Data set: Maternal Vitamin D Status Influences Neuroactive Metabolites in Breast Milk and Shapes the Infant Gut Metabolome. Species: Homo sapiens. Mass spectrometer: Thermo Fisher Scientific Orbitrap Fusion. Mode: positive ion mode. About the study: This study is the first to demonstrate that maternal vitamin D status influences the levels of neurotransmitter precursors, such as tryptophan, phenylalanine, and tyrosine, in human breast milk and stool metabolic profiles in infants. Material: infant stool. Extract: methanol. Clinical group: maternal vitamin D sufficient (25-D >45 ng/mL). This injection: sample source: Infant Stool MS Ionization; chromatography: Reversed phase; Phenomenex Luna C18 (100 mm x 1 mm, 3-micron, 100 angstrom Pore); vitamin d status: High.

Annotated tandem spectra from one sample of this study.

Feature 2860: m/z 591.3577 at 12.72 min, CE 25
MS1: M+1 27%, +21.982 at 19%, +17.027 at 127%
[89.0597, 10000] C4H9O2+ from *CCOCCO
[133.0858, 9346] C6H13O3+ from *CCOCCOCCO
[177.1120, 2637] C8H17O4+ from *CCOCCOCCOCCO
[202.0777, 2549]
[209.2339, 1222]
[142.9618, 960]
[175.8705, 917]
[402.0263, 907]
[347.7057, 884]
[422.8870, 876]
[195.8232, 826]
[93.8966, 793]
Annotation?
[M+H]+ of C26H54O14: HO-PEG13-OH, OCCOCCOCCOCCOCCOCCOCCOCCOCCOCCOCCOCCOCCO. Class: Organooxygen compounds.
Ranked candidates for C26H54O14 [M+H]+: HO-PEG13-OH, OCCOCCOCCOCCOCCOCCOCCOCCOCCOCCOCCOCCOCCO (91%); other (9%)

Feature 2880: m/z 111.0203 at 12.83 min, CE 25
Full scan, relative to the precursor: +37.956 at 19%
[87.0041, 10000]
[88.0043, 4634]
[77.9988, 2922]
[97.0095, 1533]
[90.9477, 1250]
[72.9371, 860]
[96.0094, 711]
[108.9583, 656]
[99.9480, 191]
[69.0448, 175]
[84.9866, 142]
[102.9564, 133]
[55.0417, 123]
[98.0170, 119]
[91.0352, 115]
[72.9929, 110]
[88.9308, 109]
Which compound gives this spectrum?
Not annotated.

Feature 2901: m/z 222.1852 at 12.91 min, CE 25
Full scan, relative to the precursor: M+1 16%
[177.1273, 10000] C12H17O+ (C2H7N lost)
[222.1852, 2898] precursor
[137.0960, 449] C9H13O+ (C5H11N lost)
[178.1307, 405]
[119.0854, 315]
[202.0777, 271]
[149.1328, 194]
[161.0963, 178]
[135.0805, 174]
[149.0234, 157]
[138.0545, 113]
What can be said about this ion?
Ion formula C14H24NO+; adduct and structure open.

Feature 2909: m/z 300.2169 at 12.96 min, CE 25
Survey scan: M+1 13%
[85.0284, 10000] C4H5O2+
[300.2167, 9858] precursor
[202.0777, 3721]
[241.1431, 2939] C13H21O4+ (C3H9N lost)
[139.1113, 1786] C9H15O+ (C7H15NO3 lost)
[111.1169, 1777] C8H15+ (C8H15NO4 lost)
[64.0543, 1143]
[260.1879, 1074]
[146.1313, 1052]
[235.8717, 1044]
Best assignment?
Ion formula C16H30NO4+; adduct and structure open. Class: Fatty Acyls.

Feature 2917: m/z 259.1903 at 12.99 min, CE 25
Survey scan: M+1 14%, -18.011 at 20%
[129.0546, 10000] C6H9O3+ (C8H18O lost)
[111.0441, 6812] C6H7O2+ (C8H20O2 lost)
[101.0597, 6670] C5H9O2+ (C9H18O2 lost)
[147.0650, 5732] C6H11O4+ (C8H16 lost)
[194.9407, 4163]
[71.0857, 2312] C5H11+ (C9H16O4 lost)
[217.9565, 2295]
[202.0777, 2177]
[57.0700, 1639] C4H9+
[166.9456, 1592]
[150.9321, 1014]
[55.0543, 967] C4H7+
[212.9518, 934]
[64.0060, 864]
[166.8334, 862]
[201.0697, 721]
[150.9533, 707]
[163.9718, 706]
[71.0366, 690]
Best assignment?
C14H27O4+; most likely C14H26O4 as [M+H]+. No structure assigned.
Ranked candidates for C14H26O4 [M+H]+: Mono(2-ethylhexyl) adipate, CCCCC(CC)COC(=O)CCCCC(=O)O (12%); Diisobutyl adipate, CC(C)COC(=O)CCCCC(=O)OCC(C)C (6%); dibutyladipate, CCCCOC(=O)CCCCC(=O)OCCCC (4%); other (78%)

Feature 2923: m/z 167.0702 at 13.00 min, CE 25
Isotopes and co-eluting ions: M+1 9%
[167.0702, 10000] precursor
[139.0752, 9580] C8H11O2+ (CO lost)
[67.0543, 8838] C5H7+ (C4H4O3 lost)
[73.0284, 6436] C3H5O2+ (C6H6O lost)
[121.0648, 1277] C8H9O+ (CH2O2 lost)
[84.9598, 1252]
[93.0699, 979] C7H9+ (C2H2O3 lost)
[102.9481, 837]
[126.9719, 761]
[55.0179, 643] C3H3O+ (C6H8O2 lost)
[125.9643, 634]
[102.9702, 571]
[149.0230, 460]
[142.9668, 410]
[107.0856, 399]
[149.0960, 371]
[127.0488, 368]
[112.9764, 361]
[67.9348, 304]
Best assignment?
Ion formula C9H11O3+; adduct and structure open.

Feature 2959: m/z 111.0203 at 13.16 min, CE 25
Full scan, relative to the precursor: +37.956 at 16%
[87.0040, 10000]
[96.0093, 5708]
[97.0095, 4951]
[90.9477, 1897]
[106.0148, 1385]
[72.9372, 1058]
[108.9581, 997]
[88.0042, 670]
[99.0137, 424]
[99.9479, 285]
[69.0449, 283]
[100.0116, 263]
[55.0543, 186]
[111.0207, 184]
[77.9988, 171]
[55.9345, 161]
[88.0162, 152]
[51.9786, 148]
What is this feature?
Unassigned.

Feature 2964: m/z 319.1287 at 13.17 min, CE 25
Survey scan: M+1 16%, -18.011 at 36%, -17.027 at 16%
[283.1077, 10000] C16H15N2O3+ (2 H2O lost)
[241.0971, 9077] C14H13N2O2+ (C2H6O3 lost)
[301.1181, 5337] C16H17N2O4+ (H2O lost)
[256.0969, 5195] C15H14NO3+ (CH5NO2 lost)
[302.1021, 2394] C16H16NO5+ (NH3 lost)
[229.0970, 1641] C13H13N2O2+ (C3H6O3 lost)
[226.0737, 1553] C13H10N2O2+•
[284.1111, 1545]
[255.1127, 1532] C15H15N2O2+ (CH2O2 + H2O lost)
[242.1008, 1009]
[302.1215, 965]
[240.0892, 902]
[257.1003, 900]
[284.0916, 826] C16H14NO4+ (H2O + NH3 lost)
[164.0708, 778] C9H10NO2+ (C7H9NO3 lost)
[202.0777, 527]
[138.0551, 503] C7H8NO2+ (C9H11NO3 lost)
[213.1020, 365]
[150.9391, 300]
[303.1060, 286]
[268.0833, 267]
[210.0917, 251]
[227.1183, 233]
[228.1021, 209]
[246.9064, 204]
[94.9856, 202]
[150.9076, 186]
[185.1072, 183]
[150.9282, 183]
[101.0110, 181]
[117.9679, 173]
Annotation?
C16H19N2O5+; most likely C16H18N2O5 as [M+H]+. No structure assigned.
Ranked candidates for C16H18N2O5 [M+H]+: C=CC1=C(C)C(=O)NC1(O)C=C1NC(=O)C(CCC(=O)O)=C1C (19%); C=CC1=C(C)C(=O)NC1=CC1(O)NC(=O)C(CCC(=O)O)=C1C (8%); C=CC1=C(C)C(O)(C=C2NC(=O)C(CCC(=O)O)=C2C)NC1=O (6%); other (67%)

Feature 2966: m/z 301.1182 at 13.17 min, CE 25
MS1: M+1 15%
[256.0970, 10000] C15H14NO3+ (CH3NO lost)
[241.0971, 9790] C14H13N2O2+ (C2H4O2 lost)
[283.1079, 8594] C16H15N2O3+ (H2O lost)
[255.1130, 3206] C15H15N2O2+ (CH2O2 lost)
[226.0737, 2386] C13H10N2O2+•
[229.0972, 1699] C13H13N2O2+ (C3H4O2 lost)
[213.1025, 1666] C13H13N2O+ (C3H4O3 lost)
[284.1113, 1591]
[301.1189, 1556] precursor
[202.0777, 1521]
[242.1002, 1423]
[240.0891, 1263] C14H12N2O2+•
[227.1185, 1006] C14H15N2O+ (C2H2O3 lost)
[284.0929, 984]
[259.0871, 511]
[230.1003, 508]
[102.0016, 445]
Identity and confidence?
Ion formula C16H17N2O4+; adduct and structure open.

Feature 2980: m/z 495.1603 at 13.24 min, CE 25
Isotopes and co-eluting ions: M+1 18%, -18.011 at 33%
[301.1186, 10000] C16H17N2O4+ (C6H10O7 lost)
[284.0921, 3708] C16H14NO4+
[255.1132, 3521] C15H15N2O2+
[302.1025, 3386] C16H16NO5+ (C6H11NO6 lost)
[283.1080, 3208] C16H15N2O3+
[459.1400, 2939] C22H23N2O9+ (2 H2O lost)
[256.0970, 1415] C15H14NO3+
[460.1250, 1385] C22H22NO10+ (H2O + NH3 lost)
[441.1285, 1238] C22H21N2O8+ (3 H2O lost)
[302.1219, 1158]
[202.0777, 982]
[477.1517, 914] C22H25N2O10+ (H2O lost)
[166.0497, 891] C8H8NO3+
[478.1345, 746] C22H24NO11+ (NH3 lost)
[273.1243, 709]
[155.8099, 394]
[298.1030, 389]
[303.1065, 389]
[90.0045, 364]
[133.0859, 350]
[147.8243, 346]
[78.8759, 345]
[139.9143, 304]
Identity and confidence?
Ion C22H27N2O11+; neutral C22H26N2O11, RDBE 11; structure open.

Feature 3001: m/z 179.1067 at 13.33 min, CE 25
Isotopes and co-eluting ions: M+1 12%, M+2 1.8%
[91.0542, 10000] C7H7+ (C4H8O2 lost)
[147.0802, 9570] C10H11O+ (CH4O lost)
[119.0854, 4150] C9H11+ (C2H4O2 lost)
[56.9648, 2419]
[133.0647, 2290] C9H9O+ (C2H6O lost)
[107.0493, 1953] C7H7O+ (C4H8O lost)
[114.9715, 1771]
[179.1067, 1646] precursor
[155.9745, 1417]
[105.0699, 1414] C8H9+ (C3H6O2 lost)
[117.0696, 1245] C9H9+ (C2H6O2 lost)
[97.9913, 1117]
[129.0701, 1060] C10H9+ (CH6O2 lost)
[164.0405, 1041]
[71.0492, 1011] C4H7O+ (C7H8O lost)
[116.9719, 941]
[162.0546, 872]
[113.9637, 792]
[137.0824, 766]
[108.0447, 708]
[127.9797, 622]
[131.9742, 621]
[137.9873, 575]
[132.9590, 550]
[109.9698, 523]
[87.0978, 518]
[106.0656, 510]
[141.9655, 454]
[109.0651, 442] C7H9O+ (C4H6O lost)
[105.8761, 426]
Which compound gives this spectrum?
Ion formula C11H15O2+; adduct and structure open.

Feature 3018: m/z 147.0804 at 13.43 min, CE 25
[91.0542, 10000] C7H7+ (C3H4O lost)
[147.0803, 9121] precursor
[123.9642, 5010]
[118.0650, 3433]
[119.0853, 2961] C9H11+ (CO lost)
[101.0597, 2690]
[100.0757, 2272]
[64.9273, 1671]
[107.0489, 1431] C7H7O+ (C3H4 lost)
[72.0808, 1183]
[55.0542, 1068] C4H7+ (C6H4O lost)
[132.0571, 1005] C9H8O+•
[112.0490, 983]
Which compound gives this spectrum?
Ion formula C10H11O+; adduct and structure open.

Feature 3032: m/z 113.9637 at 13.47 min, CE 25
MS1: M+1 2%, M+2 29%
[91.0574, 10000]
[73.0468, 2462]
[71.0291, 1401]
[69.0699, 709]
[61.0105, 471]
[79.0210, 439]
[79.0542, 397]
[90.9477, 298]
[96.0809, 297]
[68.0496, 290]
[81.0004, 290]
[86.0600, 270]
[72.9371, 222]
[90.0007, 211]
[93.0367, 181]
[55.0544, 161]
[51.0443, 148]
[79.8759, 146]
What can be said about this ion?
No confident match or formula.

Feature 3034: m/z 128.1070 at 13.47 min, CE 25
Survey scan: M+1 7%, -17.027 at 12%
[128.1069, 10000] precursor
[83.0855, 6372] C6H11+ (CH3NO lost)
[55.0543, 4019] C4H7+ (C3H7NO lost)
[86.0601, 2852] C4H8NO+ (C3H6 lost)
[82.0652, 2029] C5H8N+ (C2H6O lost)
[100.0757, 1567] C5H10NO+ (C2H4 lost)
[94.0123, 787]
[81.0701, 759] C6H9+ (CH5NO lost)
[85.0070, 652]
[88.9028, 604]
[107.8721, 531]
Annotation?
Ion formula C7H14NO+; adduct and structure open.
Ranked candidates for C7H13NO [M+H]+: N-Cyclohexylformamide, O=CNC1CCCCC1 (41%); other (59%)

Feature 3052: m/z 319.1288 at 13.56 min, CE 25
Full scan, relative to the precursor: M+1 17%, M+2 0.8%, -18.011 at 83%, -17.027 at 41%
[255.1128, 10000] C15H15N2O2+ (CH2O2 + H2O lost)
[302.1025, 8740] C16H16NO5+ (NH3 lost)
[301.1184, 7520] C16H17N2O4+ (H2O lost)
[256.0969, 5298] C15H14NO3+ (CH5NO2 lost)
[283.1078, 2461] C16H15N2O3+ (2 H2O lost)
[303.1059, 1793]
[302.1218, 1306]
[256.1158, 1298]
[241.0973, 1154] C14H13N2O2+ (C2H6O3 lost)
[227.1180, 945] C14H15N2O+ (C2H4O4 lost)
[202.0777, 749]
[284.0915, 679] C16H14NO4+ (H2O + NH3 lost)
[228.1016, 654] C14H14NO2+ (C2H5NO3 lost)
[257.1000, 652]
[240.0896, 431]
[214.0861, 430] C13H12NO2+ (C3H7NO3 lost)
[284.1103, 426]
[227.0811, 416] C13H11N2O2+ (C3H8O3 lost)
[257.1285, 416] C15H17N2O2+ (CH2O3 lost)
[238.0867, 328]
[266.7977, 278]
[213.1028, 271]
[212.1070, 263]
[210.0911, 261]
[87.0619, 240]
[171.8354, 235]
[145.1651, 212]
What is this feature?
C16H19N2O5+; most likely C16H18N2O5 as [M+H]+. No structure assigned.
Ranked candidates for C16H18N2O5 [M+H]+: C=CC1=C(C)C(=O)NC1=CC1(O)NC(=O)C(CCC(=O)O)=C1C (16%); C=CC1=C(C)C(=O)NC1(O)C=C1NC(=O)C(CCC(=O)O)=C1C (15%); C=CC1=C(C)C(O)(C=C2NC(=O)C(CCC(=O)O)=C2C)NC1=O (12%); C=CC1=C(C)C(=CC2(O)NC(=O)C(CCC(=O)O)=C2C)NC1=O (12%); other (45%)

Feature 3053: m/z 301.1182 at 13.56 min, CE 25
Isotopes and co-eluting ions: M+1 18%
[255.1128, 10000] C15H15N2O2+ (CH2O2 lost)
[256.0969, 3931] C15H14NO3+ (CH3NO lost)
[301.1183, 2832] precursor
[283.1077, 1455] C16H15N2O3+ (H2O lost)
[256.1158, 1410]
[227.1179, 1092] C14H15N2O+ (C2H2O3 lost)
[241.0968, 994] C14H13N2O2+ (C2H4O2 lost)
[228.1022, 920] C14H14NO2+ (C2H3NO2 lost)
[240.0893, 767]
[210.0910, 696] C14H12NO+ (C2H5NO3 lost)
[284.0918, 681] C16H14NO4+ (NH3 lost)
[227.0815, 645] C13H11N2O2+ (C3H6O2 lost)
[202.0777, 618]
[85.0286, 482] C4H5O2+
[257.1282, 396]
[150.9367, 313]
[150.9300, 307]
[268.0835, 296]
[200.1083, 293]
[136.0759, 277]
[214.0874, 258]
[162.0556, 224]
[150.9563, 206]
[140.9815, 205]
[137.1705, 200]
[186.8441, 182]
[199.0872, 182]
[127.0869, 181]
[172.8508, 174]
[189.1512, 173]
Annotation?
Ion formula C16H17N2O4+; adduct and structure open. May be an in-source fragment of 3052.

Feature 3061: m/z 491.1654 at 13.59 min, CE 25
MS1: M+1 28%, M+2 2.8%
[297.1233, 10000] C17H17N2O3+ (C6H10O7 lost)
[269.1285, 4099] C16H17N2O2+
[227.1179, 4080] C14H15N2O+
[315.1337, 2607] C17H19N2O4+ (C6H8O6 lost)
[455.1449, 2583] C23H23N2O8+ (2 H2O lost)
[255.1129, 2321] C15H15N2O2+
[298.1266, 1624]
[287.1389, 1539] C16H19N2O3+
[473.1552, 1366] C23H25N2O9+ (H2O lost)
[253.1333, 1351] C16H17N2O+
[427.1494, 873] C22H23N2O7+ (CH2O2 + H2O lost)
[202.0777, 663]
[270.1318, 606]
[456.1470, 532]
[445.1592, 464] C22H25N2O8+ (CH2O2 lost)
[256.1162, 450]
[311.1393, 396]
[97.0284, 396]
[491.1649, 310] precursor
[228.1204, 310]
[150.9393, 280]
[474.1585, 276]
[272.1132, 262]
[150.9492, 262]
[150.9174, 255]
[80.9719, 236]
[233.7993, 215]
[150.9278, 210]
[150.9068, 201]
What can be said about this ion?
Ion formula probably C23H27N2O10+.

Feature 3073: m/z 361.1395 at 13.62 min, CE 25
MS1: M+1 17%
[361.1396, 10000] precursor
[273.1235, 7520] C15H17N2O3+ (C3H4O3 lost)
[301.1185, 4736] C16H17N2O4+ (C2H4O2 lost)
[283.1081, 2725] C16H15N2O3+ (C2H6O3 lost)
[255.1128, 2700] C15H15N2O2+ (C3H6O4 lost)
[333.1446, 2218] C17H21N2O5+ (CO lost)
[202.0777, 1302]
[343.1289, 1119] C18H19N2O5+ (H2O lost)
[274.1262, 728]
[302.1212, 726]
[178.0860, 670] C10H12NO2+ (C8H9NO4 lost)
[352.0440, 482]
[191.9129, 458]
[241.0982, 451]
[105.1427, 450]
[178.1519, 425]
[196.1797, 410]
[159.1193, 401]
Which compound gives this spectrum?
C18H21N2O6+; most likely C18H20N2O6 as [M+H]+. No structure assigned.
Ranked candidates for C18H20N2O6 [M+H]+: CC1=C(CCC(=O)O)C(=Cc2[nH]c(C=O)c(C)c2CCC(=O)O)NC1=O (in silico) (9%); Cc1c(-c2[nH]c(C=O)c(CCC(=O)O)c2C)[nH]c(C=O)c1CCC(=O)O (in silico) (3%); Cc1c(C=O)[nH]c(-c2[nH]c(C=O)c(C)c2CCC(=O)O)c1CCC(=O)O (in silico) (3%); other (85%)
